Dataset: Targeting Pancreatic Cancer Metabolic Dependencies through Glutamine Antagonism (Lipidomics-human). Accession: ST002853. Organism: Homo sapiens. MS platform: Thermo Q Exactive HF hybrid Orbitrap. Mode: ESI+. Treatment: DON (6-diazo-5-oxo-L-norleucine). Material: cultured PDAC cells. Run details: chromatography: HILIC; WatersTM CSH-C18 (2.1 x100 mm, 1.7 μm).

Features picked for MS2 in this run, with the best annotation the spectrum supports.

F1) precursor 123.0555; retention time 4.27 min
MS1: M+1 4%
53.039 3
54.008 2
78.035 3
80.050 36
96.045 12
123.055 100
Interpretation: C6H6N2O, seen as [M+H]+; assigned to Nicotinamide, NC(=O)c1cccnc1.
Chance of each structure for C6H6N2O [M+H]+: Nicotinamide, NC(=O)c1cccnc1 0.98; something else 0.02
Peak assignments: 53.039 = C4H5+ loss of C2H2N2O; 78.035 = C5H4N+ loss of CH3NO; 80.050 = C5H6N+ loss of HNCO; 96.045 = C5H6NO+ loss of HCN; 123.055 = C6H7N2O+ (precursor)

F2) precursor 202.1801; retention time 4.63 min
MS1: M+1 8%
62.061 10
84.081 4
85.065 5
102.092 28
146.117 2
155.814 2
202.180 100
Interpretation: 4-Hydroxy-1-(2-hydroxyethyl)-2,2,6,6-tetramethylpiperidine, C11H23NO2, [M+H]+, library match (level 2). SMILES C1(C)(C)CC(O)CC(C)(C)N1CCO.
Peak assignments: 62.061 = C2H8NO+; 84.081 = C5H10N+ tetrahydropyridinium (piperidine type); 85.065 = C5H9O+; 102.092 = C5H12NO+; 202.180 = C11H24NO2+ (precursor)

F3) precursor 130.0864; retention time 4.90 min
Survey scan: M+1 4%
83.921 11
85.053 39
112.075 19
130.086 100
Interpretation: Composition C6H12NO2+; not identified further.
Chance of each structure for C6H11NO2 [M+H]+: Isonipecotic acid, O=C(O)C1CCNCC1 0.11; something else 0.89
Peak assignments: 112.075 = C6H10NO+ loss of H2O; 130.086 = C6H12NO2+ (precursor)

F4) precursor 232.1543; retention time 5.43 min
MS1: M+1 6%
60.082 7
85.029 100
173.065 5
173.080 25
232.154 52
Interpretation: [M+H]+ of CAR 4:0, C11H21NO4 (rule-based lipid annotation). Branching and the place of the chain on the backbone are not determined.
Peak assignments: 60.082 = C3H10N+; 85.029 = C4H5O2+; 232.154 = C11H22NO4+ (precursor)

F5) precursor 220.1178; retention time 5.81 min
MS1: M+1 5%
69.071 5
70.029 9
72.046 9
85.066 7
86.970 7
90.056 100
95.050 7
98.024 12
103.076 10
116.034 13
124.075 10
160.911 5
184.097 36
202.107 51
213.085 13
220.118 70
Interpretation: pantothenic acid, C9H17NO5, [M+H]+, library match (level 2). SMILES CC(C)(CO)C(O)C(=O)NCCC(=O)O.
Peak assignments: 69.071 = C5H9+; 72.046 = C3H6NO+; 85.066 = C5H9O+; 90.056 = C3H8NO2+; 95.050 = C6H7O+; 98.024 = C4H4NO2+; 103.076 = C5H11O2+ (*C(O)C(C)(C)CO); 116.034 = C4H6NO3+ (*C(=O)NCCC(=O)O); 124.075 = C7H10NO+ loss of C2H8O4; 184.097 = C9H14NO3+ loss of 2 H2O; 202.107 = C9H16NO4+ loss of H2O; 220.118 = C9H18NO5+ (precursor)

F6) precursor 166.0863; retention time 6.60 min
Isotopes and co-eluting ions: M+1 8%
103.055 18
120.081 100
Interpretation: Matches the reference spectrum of Phenylalanine. Formula C9H11NO2, ion [M+H]+, structure NC(Cc1ccccc1)C(=O)O.
Peak assignments: 103.055 = C8H7+ loss of CH5NO2; 120.081 = C8H10N+ loss of CH2O2

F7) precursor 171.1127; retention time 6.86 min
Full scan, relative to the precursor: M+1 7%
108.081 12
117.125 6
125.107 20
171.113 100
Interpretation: Composition C8H15N2O2+; not identified further.
Chance of each structure for C8H14N2O2 [M+H]+: CC1(C)C(=NO)C(C)(C)C1=NO 0.08; O=C(O)C1CC2CCNC2CN1 0.03; something else 0.89
Peak assignments: 108.081 = C7H10N+ loss of CH5NO2; 125.107 = C7H13N2+ loss of CH2O2; 171.113 = C8H15N2O2+ (precursor)

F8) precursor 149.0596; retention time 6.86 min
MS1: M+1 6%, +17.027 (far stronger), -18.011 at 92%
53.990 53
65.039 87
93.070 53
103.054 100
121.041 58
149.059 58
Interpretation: Composition C9H9O2+; not identified further.
Chance of each structure for C9H8O2 [M+H]+: 3,4-dihydroisocoumarin, O=C1OCCc2ccccc21 0.12; 1,4a,5,5a-tetrahydrocyclopropa[f][2]benzofuran-3-one, O=C1OCC2=CC3CC3C=C12 0.09; 1,6-dihydrocyclohepta[c]furan-3-one, O=C1OCC2=C1C=CCC=C2 0.04; something else 0.75
Peak assignments: 65.039 = C5H5+ loss of C4H4O2; 93.070 = C7H9+ loss of C2O2; 103.054 = C8H7+ loss of CH2O2; 149.059 = C9H9O2+ (precursor)

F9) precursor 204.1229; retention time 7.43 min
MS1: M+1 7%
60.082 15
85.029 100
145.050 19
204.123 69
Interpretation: Putatively Acetylcarnitine (C9H17NO4, [M+H]+): CC(=O)OC(CC(=O)[O-])C[N+](C)(C)C In shorthand, CAR 2:0.
Peak assignments: 60.082 = C3H10N+ protonated trimethylamine; 85.029 = C4H5O2+ acylcarnitine marker; 145.050 = C6H9O4+ loss of C3H9N; 204.123 = C9H18NO4+ (precursor)

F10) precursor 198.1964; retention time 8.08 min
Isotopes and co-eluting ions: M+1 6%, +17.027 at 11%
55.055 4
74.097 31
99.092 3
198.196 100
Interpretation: Composition C11H24N3+; not identified further.
Peak assignments: 55.055 = C4H7+; 74.097 = C4H12N+; 99.092 = C5H11N2+ loss of C6H13N; 198.196 = C11H24N3+ (precursor)

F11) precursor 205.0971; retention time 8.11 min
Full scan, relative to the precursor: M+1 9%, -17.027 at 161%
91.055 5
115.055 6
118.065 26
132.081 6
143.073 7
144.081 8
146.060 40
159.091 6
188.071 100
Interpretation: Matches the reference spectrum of Tryptophan. Formula C11H12N2O2, ion [M+H]+, structure NC(Cc1c[nH]c2ccccc12)C(=O)O.
Peak assignments: 91.055 = C7H7+; 115.055 = C9H7+ loss of C2H6N2O2; 118.065 = C8H8N+ (*c1c[nH]c2ccccc12); 132.081 = C9H10N+ (*Cc1c[nH]c2ccccc12); 144.081 = C10H10N+ loss of CH3NO2; 146.060 = C9H8NO+ loss of C2H5NO; 159.091 = C10H11N2+ tryptophan immonium; 188.071 = C11H10NO2+ loss of NH3

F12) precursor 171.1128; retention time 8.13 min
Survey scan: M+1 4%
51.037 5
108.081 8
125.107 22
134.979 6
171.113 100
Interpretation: Composition C8H15N2O2+; not identified further. Likely class: Carboxylic acids and derivatives.
Chance of each structure for C8H14N2O2 [M+H]+: O=C(O)C1NCCN2CCCC12 0.07; 3-[amino(methylamino)methylidene]-5-ethyloxolan-2-one, CCC1CC(=C(N)NC)C(=O)O1 0.04; something else 0.89
Peak assignments: 108.081 = C7H10N+ loss of CH5NO2; 125.107 = C7H13N2+ loss of CH2O2; 171.113 = C8H15N2O2+ (precursor)

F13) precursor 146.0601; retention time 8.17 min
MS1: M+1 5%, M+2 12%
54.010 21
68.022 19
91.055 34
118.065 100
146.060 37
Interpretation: Composition C9H8NO+; not identified further.
Peak assignments: 91.055 = C7H7+ loss of C2HNO; 118.065 = C8H8N+ loss of CO; 146.060 = C9H8NO+ (precursor)

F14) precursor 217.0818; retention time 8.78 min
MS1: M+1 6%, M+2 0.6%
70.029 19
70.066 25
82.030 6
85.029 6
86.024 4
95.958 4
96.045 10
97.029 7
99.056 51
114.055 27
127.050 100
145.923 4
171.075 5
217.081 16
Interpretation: Composition C8H13N2O5+; not identified further.
Peak assignments: 70.029 = C3H4NO+; 70.066 = C4H8N+; 82.030 = C4H4NO+; 85.029 = C4H5O2+; 86.024 = C3H4NO2+; 96.045 = C5H6NO+; 97.029 = C5H5O2+; 99.056 = C4H7N2O+; 114.055 = C5H8NO2+; 127.050 = C5H7N2O2+ loss of C3H6O3; 217.081 = C8H13N2O5+ (precursor)

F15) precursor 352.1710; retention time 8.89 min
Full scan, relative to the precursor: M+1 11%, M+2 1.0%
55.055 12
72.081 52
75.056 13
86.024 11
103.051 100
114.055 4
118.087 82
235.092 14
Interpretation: Formula C13H25N3O8 ([M+H]+), rings plus double bonds: 3. No structure assigned.
Peak assignments: 55.055 = C4H7+; 72.081 = C4H10N+; 75.056 = C2H7N2O+; 86.024 = C3H4NO2+; 103.051 = C3H7N2O2+; 114.055 = C5H8NO2+; 118.087 = C5H12NO2+; 235.092 = C8H15N2O6+

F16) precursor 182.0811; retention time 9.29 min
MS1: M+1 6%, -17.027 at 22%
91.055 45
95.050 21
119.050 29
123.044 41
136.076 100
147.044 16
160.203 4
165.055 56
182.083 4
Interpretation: Putatively Tyrosine (C9H11NO3, [M+H]+): NC(Cc1ccc(O)cc1)C(=O)O.
Peak assignments: 91.055 = C7H7+ loss of C2H5NO3; 95.050 = C6H7O+ loss of C3H5NO2; 119.050 = C8H7O+ loss of CH5NO2; 123.044 = C7H7O2+ loss of C2H5NO; 136.076 = C8H10NO+ loss of CH2O2; 147.044 = C9H7O2+ loss of H2O + NH3; 165.055 = C9H9O3+ loss of NH3; 182.083 = C9H12NO3+ (precursor)

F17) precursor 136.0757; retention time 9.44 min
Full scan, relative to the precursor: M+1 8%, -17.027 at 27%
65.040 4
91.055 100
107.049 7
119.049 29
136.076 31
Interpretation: Composition C8H10NO+; not identified further.
Peak assignments: 65.040 = C5H5+ loss of C3H5NO; 91.055 = C7H7+ loss of CH3NO; 107.049 = C7H7O+ loss of CH3N; 119.049 = C8H7O+ loss of NH3; 136.076 = C8H10NO+ (precursor)

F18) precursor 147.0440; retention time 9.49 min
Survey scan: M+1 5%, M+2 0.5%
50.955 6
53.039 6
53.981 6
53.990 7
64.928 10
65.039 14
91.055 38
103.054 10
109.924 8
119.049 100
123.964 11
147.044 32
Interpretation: Composition C9H7O2+; not identified further.
Peak assignments: 65.039 = C5H5+ loss of C4H2O2; 91.055 = C7H7+ loss of C2O2; 103.054 = C8H7+ loss of CO2; 119.049 = C8H7O+ loss of CO; 147.044 = C9H7O2+ (precursor)
